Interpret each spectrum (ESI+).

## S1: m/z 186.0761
tall [over 25%]: 84.045 [C4H6NO+],126.055 [C6H8NO2+ (loss of C2H4O2)],186.076 [C8H12NO4+ precursor]. medium [5 to 25%]: 85.029 [C4H5O2+],97.029 [C5H5O2+ (loss of C3H7NO2)],98.061 [C5H8NO+ (loss of C3H4O3)],114.055 [C5H8NO2+ (loss of C3H4O2)],140.071 [C7H10NO2+ (loss of CH2O2)],144.066 [C6H10NO3+ (loss of C2H2O)],168.066 [C8H10NO3+ (loss of H2O)].
Assignment: Ion formula C8H12NO4+; adduct and structure open. RT = 14.6 min

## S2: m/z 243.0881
tall [over 25%]: 243.088 [C12H11N4O2+ precursor]. medium [5 to 25%]: 172.087 [C10H10N3+ (loss of C2HNO2)],216.077 [C11H10N3O2+ (loss of HCN)],229.144. short [up to 5%]: 81.071,147.117,165.128,175.112,198.066,200.082 [C11H10N3O+ (loss of HNCO)].
Assignment: lumichrome, Cc1cc2nc3[nH]c(=O)[nH]c(=O)c3nc2cc1C or a close isomer (C12H10N4O2, [M+H]+). Class: Pteridines and derivatives. RT = 14.6 min.
Structure candidates for C12H10N4O2 [M+H]+, most likely first: lumichrome, Cc1cc2nc3[nH]c(=O)[nH]c(=O)c3nc2cc1C 0.43; 8,9-dimethyl-1H-pyrimido[5,4-c]cinnoline-2,4-dione, Cc1cc2nnc3c(=O)[nH]c(=O)[nH]c3c2cc1C 0.03; something else 0.54

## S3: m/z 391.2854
tall [over 25%]: 149.024 [C8H5O3+],355.264 [C24H35O2+ (loss of 2 H2O)]. medium [5 to 25%]: 145.102 [C11H13+],159.117 [C12H15+],161.133 [C12H17+],167.035 [C8H7O4+],309.258 [C23H33+ (loss of CH6O4)],337.254 [C24H33O+ (loss of 3 H2O)],373.274 [C24H37O3+ (loss of H2O)]. short [up to 5%]: 199.149 [C15H19+].
Assignment: Ion formula C24H39O4+; adduct and structure open. Class: Steroids and steroid derivatives. RT = 14.7 min

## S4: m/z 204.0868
tall [over 25%]: 84.045 [C4H6NO+],126.055 [C6H8NO2+ (loss of C2H6O3)],204.087 [C8H14NO5+ precursor]. medium [5 to 25%]: 85.029 [C4H5O2+],98.061 [C5H8NO+],99.045 [C5H7O2+],138.055 [C7H8NO2+ (loss of CH6O3)],144.066 [C6H10NO3+ (loss of C2H4O2)],162.077 [C6H12NO4+ (loss of C2H2O)],186.077 [C8H12NO4+ (loss of H2O)].
Assignment: Ion formula C8H14NO5+; adduct and structure open. Class: Organooxygen compounds. RT = 14.6 min

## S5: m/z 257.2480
tall [over 25%]: 103.076 [C5H11O2+],257.248 [C16H33O2+ precursor]. medium [5 to 25%]: 83.087 [C6H11+],85.102 [C6H13+],95.086 [C7H11+],109.102 [C8H13+],117.092 [C6H13O2+],135.117 [C10H15+],151.029,169.040.
Assignment: Ion C16H33O2+, likely [M+H]+ of C16H32O2; structure open. Class: Fatty Acyls. RT = 14.6 min.
Structure candidates for C16H32O2 [M+H]+, most likely first: Methyl pentadecanoate, CCCCCCCCCCCCCCC(=O)OC 0.46; something else 0.54

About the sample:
Organism: Mus musculus
Mass spectrometer: Q Exactive
Preparation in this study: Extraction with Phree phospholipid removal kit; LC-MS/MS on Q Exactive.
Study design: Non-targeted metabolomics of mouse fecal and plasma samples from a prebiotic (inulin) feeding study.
Treatment: inulin prebiotic
Material: feces
Extract: Phree phospholipid removal kit
Project: Plasma and Fecal Samples
Tags: metabolomics, plasma
